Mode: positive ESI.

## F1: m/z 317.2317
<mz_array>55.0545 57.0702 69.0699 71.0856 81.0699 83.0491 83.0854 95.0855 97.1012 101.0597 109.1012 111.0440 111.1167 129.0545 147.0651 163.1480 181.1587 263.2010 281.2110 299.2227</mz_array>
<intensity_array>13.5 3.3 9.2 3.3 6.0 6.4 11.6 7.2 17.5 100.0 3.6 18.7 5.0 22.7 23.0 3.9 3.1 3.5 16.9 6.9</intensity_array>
<annotation>"C4H7+" "" "C5H9+" "" "C6H9+" "C5H7O+" "C6H11+" "C7H11+" "C7H13+" "C5H9O2+" "" "C6H7O2+" "C8H15+" "C6H9O3+" "C6H11O4+" "" "" "" "C17H29O3+ (loss of 2 H2O)" ""</annotation>
Result: Likely formula C17H32O5 ([M+H]+, ion C17H33O5+). Estimated probability 0.97. Retention 332 s.

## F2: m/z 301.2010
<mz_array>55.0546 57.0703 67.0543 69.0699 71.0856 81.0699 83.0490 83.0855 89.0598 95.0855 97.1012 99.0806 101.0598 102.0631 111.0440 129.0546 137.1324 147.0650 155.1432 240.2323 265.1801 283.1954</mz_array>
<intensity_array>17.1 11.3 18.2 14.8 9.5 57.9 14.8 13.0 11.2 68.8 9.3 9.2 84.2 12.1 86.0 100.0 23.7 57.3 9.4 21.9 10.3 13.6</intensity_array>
<annotation>"C4H7+" "C4H9+" "C5H7+" "C5H9+" "C5H11+" "C6H9+" "C5H7O+" "C6H11+" "C4H9O2+" "C7H11+" "C7H13+" "C6H11O+" "C5H9O2+" "" "C6H7O2+" "C6H9O3+" "C10H17+" "C6H11O4+" "C10H19O+" "" "C16H25O3+ (loss of 2 H2O)" ""</annotation>
Result: Composition C16H29O5+; not identified further. Estimated probability 0.98. Retention 332 s.

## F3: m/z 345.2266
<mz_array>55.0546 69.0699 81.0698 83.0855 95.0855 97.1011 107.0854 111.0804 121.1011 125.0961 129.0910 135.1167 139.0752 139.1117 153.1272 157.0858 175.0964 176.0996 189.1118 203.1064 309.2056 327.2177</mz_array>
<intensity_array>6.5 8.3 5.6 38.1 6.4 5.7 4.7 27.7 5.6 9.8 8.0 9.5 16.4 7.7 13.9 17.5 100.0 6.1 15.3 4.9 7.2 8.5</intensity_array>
<annotation>"C4H7+" "C5H9+" "C6H9+" "C6H11+" "C7H11+" "C7H13+" "C8H11+" "C7H11O+" "C9H13+" "C8H13O+" "C7H13O2+" "C10H15+" "C8H11O2+" "C9H15O+" "C10H17O+" "C8H13O3+" "C8H15O4+" "" "C9H17O4+" "" "C18H29O4+ (loss of 2 H2O)" ""</annotation>
Result: Likely formula C18H32O6 ([M+H]+, ion C18H33O6+). Estimated probability 0.97. Retention 334 s.
Ranked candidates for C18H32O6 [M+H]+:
- O=C(O)CCCCCCCCCOC(=O)CCCCCCC(=O)O (in silico): 0.10
- something else: 0.90

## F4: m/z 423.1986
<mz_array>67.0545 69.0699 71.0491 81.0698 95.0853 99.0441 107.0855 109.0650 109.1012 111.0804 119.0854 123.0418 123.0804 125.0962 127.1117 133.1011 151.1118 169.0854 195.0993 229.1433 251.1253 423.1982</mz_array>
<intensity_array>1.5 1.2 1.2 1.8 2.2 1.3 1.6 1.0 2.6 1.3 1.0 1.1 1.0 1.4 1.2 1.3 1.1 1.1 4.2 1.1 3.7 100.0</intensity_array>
<annotation>"C5H7+" "C5H9+" "C4H7O+" "C6H9+" "C7H11+" "C5H7O2+" "C8H11+" "C7H9O+" "C8H13+" "C7H11O+" "C9H11+" "C5H8NaO2+" "C8H11O+" "C8H13O+" "C8H15O+" "C10H13+" "C10H15O+" "C9H13O3+" "C9H16NaO3+" "C12H21O4+" "C12H20NaO4+" "C20H32NaO8+ (precursor)"</annotation>
Result: Likely formula C20H32O8 ([M+Na]+, ion C20H32NaO8+). Estimated probability 0.95. Retention 335 s.
Ranked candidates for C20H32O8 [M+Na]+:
- COC1COC(=O)CC2OC2(C)C(C)C(OC)COC(=O)CC2OC2(C)C1C: 0.08
- CCCCC(O)C=CC(=O)OC1C(C)OC2(CO)C(O)C(C)C(=O)OC2C1C: 0.05
- something else: 0.87

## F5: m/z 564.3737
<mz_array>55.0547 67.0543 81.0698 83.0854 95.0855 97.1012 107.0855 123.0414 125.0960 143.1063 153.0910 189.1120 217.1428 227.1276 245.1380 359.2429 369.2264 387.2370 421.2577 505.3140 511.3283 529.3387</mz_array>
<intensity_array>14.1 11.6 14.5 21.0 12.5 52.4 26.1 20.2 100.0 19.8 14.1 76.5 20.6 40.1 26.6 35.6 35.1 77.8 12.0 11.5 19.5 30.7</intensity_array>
<annotation>"C4H7+" "C5H7+" "C6H9+" "C6H11+" "C7H11+" "C7H13+" "C8H11+" "" "C8H13O+" "C8H15O2+" "C9H13O2+" "C9H17O4+" "C11H21O4+" "C12H19O4+" "C12H21O5+" "C19H35O6+" "" "C20H35O7+" "" "" "" ""</annotation>
Result: Likely formula C28H50O10 ([M+NH4]+, ion C28H54NO10+). Estimated probability 0.93. Retention 335 s.

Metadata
Source given for the study: built environment
Mass spectrometer: Q Exactive
Study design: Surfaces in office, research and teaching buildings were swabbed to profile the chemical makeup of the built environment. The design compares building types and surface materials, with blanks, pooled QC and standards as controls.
Material: metal surface swab
Method: C18 positive ESI Q Exactive Plus
Setting: research building
Extract: 50% ethanol
Surface location: ancient_lab_1055A_doorhandle
Study: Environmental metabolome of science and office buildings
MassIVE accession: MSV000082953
